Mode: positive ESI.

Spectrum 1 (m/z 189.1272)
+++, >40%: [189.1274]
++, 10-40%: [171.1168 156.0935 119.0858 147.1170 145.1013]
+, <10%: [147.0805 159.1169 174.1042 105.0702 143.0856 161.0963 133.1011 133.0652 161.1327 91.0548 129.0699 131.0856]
Composition C13H17O+; not identified further. RT 9.3 min.
Assigned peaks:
189.1274: precursor
174.1042: C12H14O+•
171.1168: C13H15+ (loss of H2O)
161.1327: C12H17+ (loss of CO)
161.0963: C11H13O+ (loss of C2H4)
159.1169: C12H15+ (loss of CH2O)
156.0935: C12H12+•
147.1170: C11H15+ (loss of C2H2O)
147.0805: C10H11O+ (loss of C3H6)
145.1013: C11H13+ (loss of C2H4O)
143.0856: C11H11+ (loss of C2H6O)
133.1011: C10H13+ (loss of C3H4O)
133.0652: C9H9O+ (loss of C4H8)
131.0856: C10H11+ (loss of C3H6O)
129.0699: C10H9+ (loss of C3H8O)
119.0858: C9H11+ (loss of C4H6O)
105.0702: C8H9+ (loss of C5H8O)
91.0548: C7H7+ (loss of C6H10O)

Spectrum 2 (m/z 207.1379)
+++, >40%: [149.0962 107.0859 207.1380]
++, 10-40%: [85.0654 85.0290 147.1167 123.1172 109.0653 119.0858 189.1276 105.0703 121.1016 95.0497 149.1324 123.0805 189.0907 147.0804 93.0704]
Composition C13H19O2+; not identified further. RT 9.4 min.
Assigned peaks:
207.1380: precursor
189.1276: C13H17O+ (loss of H2O)
149.1324: C11H17+ (loss of C2H2O2)
149.0962: C10H13O+ (loss of C3H6O)
147.1167: C11H15+ (loss of C2H4O2)
147.0804: C10H11O+ (loss of C3H8O)
123.1172: C9H15+ (loss of C4H4O2)
123.0805: C8H11O+ (loss of C5H8O)
121.1016: C9H13+ (loss of C4H6O2)
119.0858: C9H11+ (loss of C4H8O2)
109.0653: C7H9O+ (loss of C6H10O)
107.0859: C8H11+
105.0703: C8H9+
95.0497: C6H7O+
93.0704: C7H9+
85.0654: C5H9O+
85.0290: C4H5O2+

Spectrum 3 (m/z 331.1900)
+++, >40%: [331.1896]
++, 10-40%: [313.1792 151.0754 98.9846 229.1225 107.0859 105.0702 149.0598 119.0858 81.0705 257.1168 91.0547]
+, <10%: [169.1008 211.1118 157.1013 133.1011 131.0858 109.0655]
Composition C20H27O4+; not identified further. RT 9.4 min.
Assigned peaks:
331.1896: precursor
313.1792: C20H25O3+ (loss of H2O)
257.1168: C16H17O3+ (loss of C4H10O)
229.1225: C15H17O2+
211.1118: C15H15O+
169.1008: C13H13+
157.1013: C12H13+
151.0754: C9H11O2+
149.0598: C9H9O2+
133.1011: C10H13+
131.0858: C10H11+
119.0858: C9H11+
109.0655: C7H9O+
107.0859: C8H11+
105.0702: C8H9+
91.0547: C7H7+
81.0705: C6H9+

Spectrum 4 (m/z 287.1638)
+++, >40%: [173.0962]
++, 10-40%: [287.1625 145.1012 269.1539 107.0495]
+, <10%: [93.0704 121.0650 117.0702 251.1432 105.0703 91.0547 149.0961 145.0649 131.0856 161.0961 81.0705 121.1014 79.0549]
Composition C18H23O3+; not identified further. RT 9.4 min.
Assigned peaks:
287.1625: precursor
269.1539: C18H21O2+ (loss of H2O)
251.1432: C18H19O+ (loss of 2 H2O)
173.0962: C12H13O+
161.0961: C11H13O+
149.0961: C10H13O+
145.1012: C11H13+
145.0649: C10H9O+
131.0856: C10H11+
121.1014: C9H13+
121.0650: C8H9O+
117.0702: C9H9+
107.0495: C7H7O+
105.0703: C8H9+
93.0704: C7H9+
91.0547: C7H7+
81.0705: C6H9+
79.0549: C6H7+

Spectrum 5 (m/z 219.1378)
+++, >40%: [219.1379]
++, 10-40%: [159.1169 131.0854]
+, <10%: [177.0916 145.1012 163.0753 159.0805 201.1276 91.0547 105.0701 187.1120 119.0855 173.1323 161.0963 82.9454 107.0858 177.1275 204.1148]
Composition C14H19O2+; not identified further. RT 9.4 min.
Assigned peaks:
219.1379: precursor
204.1148: C13H16O2+•
201.1276: C14H17O+ (loss of H2O)
187.1120: C13H15O+ (loss of CH4O)
177.1275: C12H17O+ (loss of C2H2O)
177.0916: C11H13O2+ (loss of C3H6)
173.1323: C13H17+ (loss of CH2O2)
163.0753: C10H11O2+ (loss of C4H8)
161.0963: C11H13O+ (loss of C3H6O)
159.1169: C12H15+ (loss of C2H4O2)
159.0805: C11H11O+ (loss of C3H8O)
145.1012: C11H13+ (loss of C3H6O2)
131.0854: C10H11+ (loss of C4H8O2)
119.0855: C9H11+
107.0858: C8H11+
105.0701: C8H9+
91.0547: C7H7+

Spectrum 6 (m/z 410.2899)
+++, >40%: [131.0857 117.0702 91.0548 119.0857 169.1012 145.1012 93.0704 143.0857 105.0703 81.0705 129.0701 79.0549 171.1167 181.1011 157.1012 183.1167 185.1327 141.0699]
Composition C23H40NO5+; not identified further. RT 9.4 min.
Assigned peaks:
185.1327: C14H17+
183.1167: C14H15+
181.1011: C14H13+
171.1167: C13H15+
169.1012: C13H13+
157.1012: C12H13+
145.1012: C11H13+
143.0857: C11H11+
141.0699: C11H9+
131.0857: C10H11+
129.0701: C10H9+
119.0857: C9H11+
117.0702: C9H9+
105.0703: C8H9+
93.0704: C7H9+
91.0548: C7H7+
81.0705: C6H9+
79.0549: C6H7+

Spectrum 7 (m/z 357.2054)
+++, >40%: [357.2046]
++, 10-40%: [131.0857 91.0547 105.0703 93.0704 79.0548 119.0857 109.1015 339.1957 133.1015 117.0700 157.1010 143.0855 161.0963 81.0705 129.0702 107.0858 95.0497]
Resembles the [M+H]+ spectrum of Plomestane (C#CCC12CCC(=O)C=C1CCC1C3CCC(=O)C3(C)CCC12, m/z 311.2006); the precursor differs by +CH2O2. Formula C22H28O4, [M+H]+. The scaffold is a hypothesis. RT 9.4 min.
Assigned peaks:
357.2046: precursor
339.1957: C22H27O3+ (loss of H2O)
161.0963: C11H13O+
157.1010: C12H13+
143.0855: C11H11+
133.1015: C10H13+
131.0857: C10H11+
129.0702: C10H9+
119.0857: C9H11+
117.0700: C9H9+
107.0858: C8H11+
105.0703: C8H9+
95.0497: C6H7O+
93.0704: C7H9+
91.0547: C7H7+
81.0705: C6H9+
79.0548: C6H7+

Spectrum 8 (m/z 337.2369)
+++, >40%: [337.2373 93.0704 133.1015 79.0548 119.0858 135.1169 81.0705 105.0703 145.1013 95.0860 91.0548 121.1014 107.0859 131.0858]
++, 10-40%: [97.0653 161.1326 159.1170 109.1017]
Composition C20H33O4+; not identified further. RT 9.4 min.
Assigned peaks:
337.2373: precursor
161.1326: C12H17+
159.1170: C12H15+
145.1013: C11H13+
135.1169: C10H15+
133.1015: C10H13+
131.0858: C10H11+
121.1014: C9H13+
119.0858: C9H11+
109.1017: C8H13+
107.0859: C8H11+
105.0703: C8H9+
97.0653: C6H9O+
95.0860: C7H11+
93.0704: C7H9+
91.0548: C7H7+
81.0705: C6H9+
79.0548: C6H7+

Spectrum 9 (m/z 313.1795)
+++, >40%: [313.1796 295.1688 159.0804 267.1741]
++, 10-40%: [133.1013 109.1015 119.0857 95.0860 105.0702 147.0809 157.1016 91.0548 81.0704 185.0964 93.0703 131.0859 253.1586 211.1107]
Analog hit: 7-hydroxy-1,4a-dimethyl-9-oxo-7-propan-2-yl-2,3,4,4b,5,6,10,10a-octahydrophenanthrene-1-carboxylic acid | CC(C)C1(O)C=C2C(=O)CC3C(C)(C(=O)O)CCCC3(C)C2CC1 | [M+H-H2O]+ | delta -4.0313 | -H4. Ion formula C20H25O3+. The formula is firmer than the structure. RT 9.5 min.
Assigned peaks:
313.1796: precursor
295.1688: C20H23O2+ (loss of H2O)
267.1741: C19H23O+ (loss of CH2O2)
185.0964: C13H13O+
159.0804: C11H11O+
157.1016: C12H13+
147.0809: C10H11O+
133.1013: C10H13+
131.0859: C10H11+
119.0857: C9H11+
109.1015: C8H13+
105.0702: C8H9+
95.0860: C7H11+
93.0703: C7H9+
91.0548: C7H7+
81.0704: C6H9+

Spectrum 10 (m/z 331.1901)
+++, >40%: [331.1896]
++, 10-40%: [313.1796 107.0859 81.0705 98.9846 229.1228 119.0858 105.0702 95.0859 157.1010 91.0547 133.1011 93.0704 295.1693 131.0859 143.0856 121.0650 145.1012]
Composition C20H27O4+; not identified further. RT 9.5 min.
Assigned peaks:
331.1896: precursor
313.1796: C20H25O3+ (loss of H2O)
295.1693: C20H23O2+ (loss of 2 H2O)
229.1228: C15H17O2+
157.1010: C12H13+
145.1012: C11H13+
143.0856: C11H11+
133.1011: C10H13+
131.0859: C10H11+
121.0650: C8H9O+
119.0858: C9H11+
107.0859: C8H11+
105.0702: C8H9+
95.0859: C7H11+
93.0704: C7H9+
91.0547: C7H7+
81.0705: C6H9+

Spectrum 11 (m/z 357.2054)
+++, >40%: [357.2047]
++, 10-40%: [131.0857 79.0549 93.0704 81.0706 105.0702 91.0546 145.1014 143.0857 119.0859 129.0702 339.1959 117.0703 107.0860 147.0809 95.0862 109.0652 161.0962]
Composition C22H29O4+; not identified further. RT 9.5 min.
Assigned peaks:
357.2047: precursor
339.1959: C22H27O3+ (loss of H2O)
161.0962: C11H13O+
147.0809: C10H11O+
145.1014: C11H13+
143.0857: C11H11+
131.0857: C10H11+
129.0702: C10H9+
119.0859: C9H11+
117.0703: C9H9+
109.0652: C7H9O+
107.0860: C8H11+
105.0702: C8H9+
95.0862: C7H11+
93.0704: C7H9+
91.0546: C7H7+
81.0706: C6H9+
79.0549: C6H7+

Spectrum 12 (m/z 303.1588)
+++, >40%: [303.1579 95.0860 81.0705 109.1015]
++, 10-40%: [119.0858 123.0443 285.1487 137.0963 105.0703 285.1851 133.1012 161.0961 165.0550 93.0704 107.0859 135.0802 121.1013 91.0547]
Composition C18H23O4+; not identified further. RT 9.5 min.
Assigned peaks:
303.1579: precursor
285.1487: C18H21O3+ (loss of H2O)
165.0550: C9H9O3+
161.0961: C11H13O+
137.0963: C9H13O+
135.0802: C9H11O+
133.1012: C10H13+
123.0443: C7H7O2+
121.1013: C9H13+
119.0858: C9H11+
109.1015: C8H13+
107.0859: C8H11+
105.0703: C8H9+
95.0860: C7H11+
93.0704: C7H9+
91.0547: C7H7+
81.0705: C6H9+

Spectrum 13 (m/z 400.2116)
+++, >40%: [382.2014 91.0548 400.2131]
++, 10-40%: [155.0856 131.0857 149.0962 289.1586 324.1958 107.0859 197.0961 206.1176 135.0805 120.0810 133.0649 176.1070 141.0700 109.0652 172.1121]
Composition C23H30NO5+; not identified further. RT 9.6 min.
Assigned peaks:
400.2131: precursor
382.2014: C23H28NO4+ (loss of H2O)
324.1958: C21H26NO2+ (loss of C2H4O3)
289.1586: C21H21O+
206.1176: C12H16NO2+
197.0961: C14H13O+
176.1070: C11H14NO+
172.1121: C12H14N+
155.0856: C12H11+
149.0962: C10H13O+
141.0700: C11H9+
135.0805: C9H11O+
133.0649: C9H9O+
131.0857: C10H11+
120.0810: C8H10N+
109.0652: C7H9O+
107.0859: C8H11+
91.0548: C7H7+

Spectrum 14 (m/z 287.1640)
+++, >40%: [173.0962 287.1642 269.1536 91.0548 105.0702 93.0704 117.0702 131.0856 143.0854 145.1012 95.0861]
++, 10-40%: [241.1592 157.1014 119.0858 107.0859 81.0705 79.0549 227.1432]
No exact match. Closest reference: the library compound, CCCCC=CC=CC1=C(C=CCCCCC(=O)O)CCC1=O ([M+H]+ 317.2111), shifted by -30.0470 (-C2H6). So [M+H]+ of C18H22O3. Treat the relationship as a lead only. RT 9.6 min.
Assigned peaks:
287.1642: precursor
269.1536: C18H21O2+ (loss of H2O)
241.1592: C17H21O+ (loss of CH2O2)
173.0962: C12H13O+
157.1014: C12H13+
145.1012: C11H13+
143.0854: C11H11+
131.0856: C10H11+
119.0858: C9H11+
117.0702: C9H9+
105.0702: C8H9+
95.0861: C7H11+
93.0704: C7H9+
91.0548: C7H7+
81.0705: C6H9+
79.0549: C6H7+

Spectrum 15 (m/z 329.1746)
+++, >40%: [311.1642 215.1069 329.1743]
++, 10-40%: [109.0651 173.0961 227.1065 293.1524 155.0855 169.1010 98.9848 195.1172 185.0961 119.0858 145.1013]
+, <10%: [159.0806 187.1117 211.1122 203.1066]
Composition C20H25O4+; not identified further. RT 9.6 min.
Assigned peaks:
329.1743: precursor
311.1642: C20H23O3+ (loss of H2O)
227.1065: C15H15O2+
215.1069: C14H15O2+
211.1122: C15H15O+
203.1066: C13H15O2+
195.1172: C15H15+
187.1117: C13H15O+
185.0961: C13H13O+
173.0961: C12H13O+
169.1010: C13H13+
159.0806: C11H11O+
155.0855: C12H11+
145.1013: C11H13+
119.0858: C9H11+
109.0651: C7H9O+

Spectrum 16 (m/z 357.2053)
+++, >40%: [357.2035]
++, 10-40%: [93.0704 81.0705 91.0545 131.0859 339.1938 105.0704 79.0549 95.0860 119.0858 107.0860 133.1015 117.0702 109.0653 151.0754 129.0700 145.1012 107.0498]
No confident match or formula. RT 9.6 min.

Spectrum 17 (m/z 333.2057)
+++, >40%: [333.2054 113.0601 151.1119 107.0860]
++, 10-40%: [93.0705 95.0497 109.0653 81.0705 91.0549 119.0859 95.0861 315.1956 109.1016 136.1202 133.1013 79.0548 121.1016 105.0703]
Composition C20H29O4+; not identified further. RT 9.6 min.
Assigned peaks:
333.2054: precursor
315.1956: C20H27O3+ (loss of H2O)
151.1119: C10H15O+
133.1013: C10H13+
121.1016: C9H13+
119.0859: C9H11+
113.0601: C6H9O2+
109.1016: C8H13+
109.0653: C7H9O+
107.0860: C8H11+
105.0703: C8H9+
95.0861: C7H11+
95.0497: C6H7O+
93.0705: C7H9+
91.0549: C7H7+
81.0705: C6H9+
79.0548: C6H7+

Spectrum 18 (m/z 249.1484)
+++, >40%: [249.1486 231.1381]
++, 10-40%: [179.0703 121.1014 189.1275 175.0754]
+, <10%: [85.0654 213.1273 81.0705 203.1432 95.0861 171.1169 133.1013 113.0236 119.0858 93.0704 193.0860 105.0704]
Ion C15H21O3+, likely [M+H]+ of C15H20O3; structure open. RT 9.6 min.
Assigned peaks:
249.1486: precursor
231.1381: C15H19O2+ (loss of H2O)
213.1273: C15H17O+ (loss of 2 H2O)
203.1432: C14H19O+ (loss of CH2O2)
193.0860: C11H13O3+ (loss of C4H8)
189.1275: C13H17O+ (loss of C2H4O2)
179.0703: C10H11O3+ (loss of C5H10)
175.0754: C11H11O2+ (loss of C4H10O)
171.1169: C13H15+ (loss of C2H6O3)
133.1013: C10H13+
121.1014: C9H13+
119.0858: C9H11+
113.0236: C5H5O3+
105.0704: C8H9+
95.0861: C7H11+
93.0704: C7H9+
85.0654: C5H9O+
81.0705: C6H9+

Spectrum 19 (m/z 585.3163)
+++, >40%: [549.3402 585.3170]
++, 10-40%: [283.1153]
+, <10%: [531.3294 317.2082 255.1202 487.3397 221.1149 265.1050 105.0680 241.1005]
Not annotated. RT 9.7 min.

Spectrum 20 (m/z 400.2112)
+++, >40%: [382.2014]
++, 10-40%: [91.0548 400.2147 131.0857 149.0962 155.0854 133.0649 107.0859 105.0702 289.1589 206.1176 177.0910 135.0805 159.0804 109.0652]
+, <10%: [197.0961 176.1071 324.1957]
Composition C23H30NO5+; not identified further. RT 9.7 min.
Assigned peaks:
400.2147: precursor
382.2014: C23H28NO4+ (loss of H2O)
324.1957: C21H26NO2+ (loss of C2H4O3)
289.1589: C21H21O+
206.1176: C12H16NO2+
197.0961: C14H13O+
177.0910: C11H13O2+
176.1071: C11H14NO+
159.0804: C11H11O+
155.0854: C12H11+
149.0962: C10H13O+
135.0805: C9H11O+
133.0649: C9H9O+
131.0857: C10H11+
109.0652: C7H9O+
107.0859: C8H11+
105.0702: C8H9+
91.0548: C7H7+

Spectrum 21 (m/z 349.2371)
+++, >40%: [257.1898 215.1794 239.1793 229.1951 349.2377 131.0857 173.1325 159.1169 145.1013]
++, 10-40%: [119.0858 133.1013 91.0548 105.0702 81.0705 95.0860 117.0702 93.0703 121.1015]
Composition C21H33O4+; not identified further. RT 9.7 min.
Assigned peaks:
349.2377: precursor
257.1898: C18H25O+ (loss of C3H8O3)
239.1793: C18H23+
229.1951: C17H25+
215.1794: C16H23+
173.1325: C13H17+
159.1169: C12H15+
145.1013: C11H13+
133.1013: C10H13+
131.0857: C10H11+
121.1015: C9H13+
119.0858: C9H11+
117.0702: C9H9+
105.0702: C8H9+
95.0860: C7H11+
93.0703: C7H9+
91.0548: C7H7+
81.0705: C6H9+

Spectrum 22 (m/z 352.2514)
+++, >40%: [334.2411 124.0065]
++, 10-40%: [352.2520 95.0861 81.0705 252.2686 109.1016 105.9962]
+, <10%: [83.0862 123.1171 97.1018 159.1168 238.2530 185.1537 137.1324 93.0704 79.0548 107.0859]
Ion C17H38NO4S+, likely [M+H]+ of C17H37NO4S; structure open. Likely class: Organic sulfonic acids and derivatives. RT 9.7 min.
Possible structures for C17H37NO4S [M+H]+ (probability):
Capnine, CC(C)CCCCCCCCCCCC(O)C(N)CS(=O)(=O)O 30%
CCCCCCCCCCCCCCC(O)C(N)CS(=O)(=O)O (in silico) 8%
not listed 62%
Assigned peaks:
352.2520: precursor
334.2411: C17H36NO3S+ (loss of H2O)
252.2686: C17H34N+ (loss of H4O4S)
124.0065: C2H6NO3S+
123.1171: C9H15+
109.1016: C8H13+
105.9962: C2H4NO2S+
97.1018: C7H13+
95.0861: C7H11+
83.0862: C6H11+
81.0705: C6H9+

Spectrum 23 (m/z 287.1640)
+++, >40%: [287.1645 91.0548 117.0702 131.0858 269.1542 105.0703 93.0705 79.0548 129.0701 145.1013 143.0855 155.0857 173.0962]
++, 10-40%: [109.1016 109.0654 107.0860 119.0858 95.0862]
Composition C18H23O3+; not identified further. RT 9.7 min.
Assigned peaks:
287.1645: precursor
269.1542: C18H21O2+ (loss of H2O)
173.0962: C12H13O+
155.0857: C12H11+
145.1013: C11H13+
143.0855: C11H11+
131.0858: C10H11+
129.0701: C10H9+
119.0858: C9H11+
117.0702: C9H9+
109.1016: C8H13+
109.0654: C7H9O+
107.0860: C8H11+
105.0703: C8H9+
95.0862: C7H11+
93.0705: C7H9+
91.0548: C7H7+
79.0548: C6H7+

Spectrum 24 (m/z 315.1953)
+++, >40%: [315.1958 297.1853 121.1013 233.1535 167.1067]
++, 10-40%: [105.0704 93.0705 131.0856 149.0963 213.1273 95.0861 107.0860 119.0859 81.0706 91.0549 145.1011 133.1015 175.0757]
Composition C20H27O3+; not identified further. RT 9.7 min.
Assigned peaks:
315.1958: precursor
297.1853: C20H25O2+ (loss of H2O)
233.1535: C15H21O2+ (loss of C5H6O)
213.1273: C15H17O+
175.0757: C11H11O2+
167.1067: C10H15O2+
149.0963: C10H13O+
145.1011: C11H13+
133.1015: C10H13+
131.0856: C10H11+
121.1013: C9H13+
119.0859: C9H11+
107.0860: C8H11+
105.0704: C8H9+
95.0861: C7H11+
93.0705: C7H9+
91.0549: C7H7+
81.0706: C6H9+

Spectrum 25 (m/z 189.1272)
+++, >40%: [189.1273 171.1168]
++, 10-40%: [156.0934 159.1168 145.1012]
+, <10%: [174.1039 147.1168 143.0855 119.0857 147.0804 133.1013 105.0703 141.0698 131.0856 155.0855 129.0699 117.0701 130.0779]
Composition C13H17O+; not identified further. RT 9.7 min.
Assigned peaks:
189.1273: precursor
171.1168: C13H15+ (loss of H2O)
159.1168: C12H15+ (loss of CH2O)
156.0934: C12H12+•
147.1168: C11H15+ (loss of C2H2O)
147.0804: C10H11O+ (loss of C3H6)
145.1012: C11H13+ (loss of C2H4O)
143.0855: C11H11+ (loss of C2H6O)
119.0857: C9H11+ (loss of C4H6O)

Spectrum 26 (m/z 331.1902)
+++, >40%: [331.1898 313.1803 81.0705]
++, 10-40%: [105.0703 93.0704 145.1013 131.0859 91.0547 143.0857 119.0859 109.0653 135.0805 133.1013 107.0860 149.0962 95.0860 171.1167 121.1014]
Composition C20H27O4+; not identified further. RT 9.8 min.
Assigned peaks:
331.1898: precursor
313.1803: C20H25O3+ (loss of H2O)
171.1167: C13H15+
149.0962: C10H13O+
145.1013: C11H13+
143.0857: C11H11+
135.0805: C9H11O+
133.1013: C10H13+
131.0859: C10H11+
121.1014: C9H13+
119.0859: C9H11+
109.0653: C7H9O+
107.0860: C8H11+
105.0703: C8H9+
95.0860: C7H11+
93.0704: C7H9+
91.0547: C7H7+
81.0705: C6H9+

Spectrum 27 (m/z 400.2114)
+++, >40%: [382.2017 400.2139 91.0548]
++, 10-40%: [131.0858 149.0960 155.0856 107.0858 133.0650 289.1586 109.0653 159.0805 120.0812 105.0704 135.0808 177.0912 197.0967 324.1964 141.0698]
Composition C23H30NO5+; not identified further. RT 9.8 min.
Assigned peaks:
400.2139: precursor
382.2017: C23H28NO4+ (loss of H2O)
324.1964: C21H26NO2+ (loss of C2H4O3)
289.1586: C21H21O+
197.0967: C14H13O+
177.0912: C11H13O2+
159.0805: C11H11O+
155.0856: C12H11+
149.0960: C10H13O+
141.0698: C11H9+
135.0808: C9H11O+
133.0650: C9H9O+
131.0858: C10H11+
120.0812: C8H10N+
109.0653: C7H9O+
107.0858: C8H11+
105.0704: C8H9+
91.0548: C7H7+

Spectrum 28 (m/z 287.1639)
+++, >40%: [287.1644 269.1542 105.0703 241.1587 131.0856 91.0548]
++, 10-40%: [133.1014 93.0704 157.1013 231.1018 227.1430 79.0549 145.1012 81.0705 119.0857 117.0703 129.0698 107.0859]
Composition C18H23O3+; not identified further. RT 9.8 min.
Assigned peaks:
287.1644: precursor
269.1542: C18H21O2+ (loss of H2O)
241.1587: C17H21O+ (loss of CH2O2)
231.1018: C14H15O3+ (loss of C4H8)
227.1430: C16H19O+ (loss of C2H4O2)
157.1013: C12H13+
145.1012: C11H13+
133.1014: C10H13+
131.0856: C10H11+
129.0698: C10H9+
119.0857: C9H11+
117.0703: C9H9+
107.0859: C8H11+
105.0703: C8H9+
93.0704: C7H9+
91.0548: C7H7+
81.0705: C6H9+
79.0549: C6H7+

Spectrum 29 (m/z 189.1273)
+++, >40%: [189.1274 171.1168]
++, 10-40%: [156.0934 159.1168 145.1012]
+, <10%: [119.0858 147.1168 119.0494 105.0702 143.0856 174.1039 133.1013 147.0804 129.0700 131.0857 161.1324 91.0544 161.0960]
Composition C13H17O+; not identified further. RT 9.8 min.
Assigned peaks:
189.1274: precursor
171.1168: C13H15+ (loss of H2O)
159.1168: C12H15+ (loss of CH2O)
156.0934: C12H12+•
147.1168: C11H15+ (loss of C2H2O)
147.0804: C10H11O+ (loss of C3H6)
145.1012: C11H13+ (loss of C2H4O)
143.0856: C11H11+ (loss of C2H6O)
133.1013: C10H13+ (loss of C3H4O)
119.0858: C9H11+ (loss of C4H6O)
119.0494: C8H7O+ (loss of C5H10)
105.0702: C8H9+ (loss of C5H8O)

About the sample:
Source given for the study: environmental samples
Acquired on: Q Exactive
Preparation in this study: Seawater organic matter extracted (PPL solid phase extraction); LC-MS/MS on Q Exactive, positive mode, DDA versus IODA acquisition.
Material: seawater dissolved organic matter
Method: IODA acquisition, positive mode
Dataset: IODA Seawater Metabolomics from California Redtide 2020
